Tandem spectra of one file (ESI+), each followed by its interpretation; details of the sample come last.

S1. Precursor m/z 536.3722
strong (>30%): 104.1071 [C5H14NO+] 184.0727 [C5H15NO4P+] 536.3699 [C27H55NO7P+ precursor]
medium (5-30%): 86.0964 [C5H12N+] 518.3589 [C27H53NO6P+ (loss of H2O)]
Best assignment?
Level 3: LPC 19:1 | C27H54NO7P | [M+H]+. The chain is known only by its carbons and double bonds. It comes off at 2486 s.

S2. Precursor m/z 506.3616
strong (>30%): 104.1068 [C5H14NO+] 506.3594 [C26H53NO6P+ precursor]
medium (5-30%): 86.0963 [C5H12N+] 184.0725 [C5H15NO4P+] 240.0982 [C8H19NO5P+]
weak (<5%): 60.0804 [C3H10N+] 124.9990 [C2H6O4P+] 166.0625 181.0249 [C5H10O5P+] 227.1249
Annotation?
Lipid LPC O-18:2 (C26H52NO6P, [M+H]+); chains and positions are not fixed. It comes off at 2478 s.

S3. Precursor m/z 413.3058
strong (>30%): 277.2157 [C18H29O2+] 413.3047 [C27H41O3+ precursor]
medium (5-30%): 95.0856 [C7H11+] 135.1170 [C10H15+] 367.2986 395.2941 [C27H39O2+ (loss of H2O)]
weak (<5%): 109.1008 161.0956 [C11H13O+] 173.0959 [C12H13O+] 175.1112 [C12H15O+]
What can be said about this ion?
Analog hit: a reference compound | CC(CCC(=O)O)C1CCC2C3=CC=C4CC(=O)CCC4(C)C3CCC21C | [M+H]+ | delta +42.0470 | +C3H6. So [M+H]+ of C27H40O3. Treat the relationship as a lead only. It comes off at 2464 s.

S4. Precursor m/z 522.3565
strong (>30%): 104.1070 [C5H14NO+] 184.0726 [C5H15NO4P+] 522.3547 [C26H53NO7P+ precursor]
medium (5-30%): 86.0964 [C5H12N+] 504.3442 [C26H51NO6P+ (loss of H2O)]
What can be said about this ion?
lysophosphatidylcholine; LPC 18:1; C26H52NO7P; [M+H]+. It comes off at 2455 s.

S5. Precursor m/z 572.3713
strong (>30%): 104.1070 [C5H14NO+] 184.0728 [C5H15NO4P+] 572.3711 [C30H55NO7P+ precursor]
medium (5-30%): 554.3605 [C30H53NO6P+ (loss of H2O)]
weak (<5%): 86.0962 [C5H12N+] 258.1083
Identity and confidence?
Level 3: LPC 22:4 | C30H54NO7P | [M+H]+. The chain is known only by its carbons and double bonds. It comes off at 2453 s.

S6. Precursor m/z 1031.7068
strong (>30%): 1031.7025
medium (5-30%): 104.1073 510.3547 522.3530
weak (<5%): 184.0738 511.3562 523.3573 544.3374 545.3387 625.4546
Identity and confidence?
Not annotated. It comes off at 2442 s.

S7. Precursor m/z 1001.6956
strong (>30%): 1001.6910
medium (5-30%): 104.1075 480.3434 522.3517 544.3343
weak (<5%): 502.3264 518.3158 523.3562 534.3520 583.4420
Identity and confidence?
Unknown. It comes off at 2447 s.

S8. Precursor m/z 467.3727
strong (>30%): 339.2483 395.3311 [C28H43O+ (loss of H8O4)] 403.3560 [C27H47O2+ (loss of CH2O2 + H2O)] 413.3404 [C28H45O2+ (loss of 3 H2O)] 431.3505 [C28H47O3+ (loss of 2 H2O)]
medium (5-30%): 99.0803 [C6H11O+] 141.1260 184.0709 317.2450 449.3573
What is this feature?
The ion is C28H51O5+. It comes off at 2463 s.

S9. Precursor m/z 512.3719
strong (>30%): 104.1069 [C5H14NO+] 258.1094 [C8H21NO6P+] 480.3438 [C24H51NO6P+ (loss of CH4O)]
medium (5-30%): 481.3466
weak (<5%): 86.0962 184.0739 240.0988
What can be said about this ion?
Ion C25H55NO7P+, likely [M+H]+ of C25H54NO7P; structure open. Class: Glycerophospholipids. It comes off at 2448 s.
Chance of each structure for C25H54NO7P [M+H]+: 1-O-(2-methoxyhexadecyl)-glycerol-3-phosphocholine, CCCCCCCCCCCCCCC(COCC(O)COP(=O)([O-])OCC[N+](C)(C)C)OC 0.23; CCCCCCCCCCCCCCCC(OC)OCC(O)COP(=O)([O-])OCC[N+](C)(C)C (in silico) 0.13; none of these 0.64

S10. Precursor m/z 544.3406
strong (>30%): 104.1072 [C5H14NO+] 485.2627 [C23H43NaO7P+ (loss of C3H9N)] 544.3364 [C26H52NNaO7P+ precursor]
medium (5-30%): 86.0963 [C5H12N+] 146.9812 [C2H5NaO4P+] 486.2649
weak (<5%): 184.0727
Annotation?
LPC 18:1, C26H52NO7P, [M+Na]+ (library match). (lysophosphatidylcholine). It comes off at 2459 s.

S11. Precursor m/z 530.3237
strong (>30%): 44.0494 [C2H6N+] 62.0609 [C2H8NO+] 104.1071 289.1761 307.1855 389.3030 [C25H41O3+]
medium (5-30%): 46.0648 [C2H8N+] 199.1693 [C12H23O2+] 358.3058 390.3082
Annotation?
Level 3: LPE 22:4 | C27H48NO7P | [M+H]+. Double-bond position and branching are not determined. It comes off at 2451 s.

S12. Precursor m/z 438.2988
strong (>30%): 44.0500 266.2833 [C18H36N+] 284.2938 [C18H38NO+] 438.2970 [C21H45NO6P+ precursor]
medium (5-30%): 155.0104 [C3H8O5P+] 267.2874 364.2599 [C18H39NO4P+ (loss of C3H6O2)] 420.2865 [C21H43NO5P+ (loss of H2O)]
weak (<5%): 84.0808 [C5H10N+]
What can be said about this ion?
C21H44NO6P, [M+H]+: LPE O-16:1 or an isomer (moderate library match). Class: ether lysophosphatidylethanolamine. It comes off at 2440 s.

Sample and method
Sample origin: Homo sapiens
MS platform: 6545 Q-TOF LC/MS
Study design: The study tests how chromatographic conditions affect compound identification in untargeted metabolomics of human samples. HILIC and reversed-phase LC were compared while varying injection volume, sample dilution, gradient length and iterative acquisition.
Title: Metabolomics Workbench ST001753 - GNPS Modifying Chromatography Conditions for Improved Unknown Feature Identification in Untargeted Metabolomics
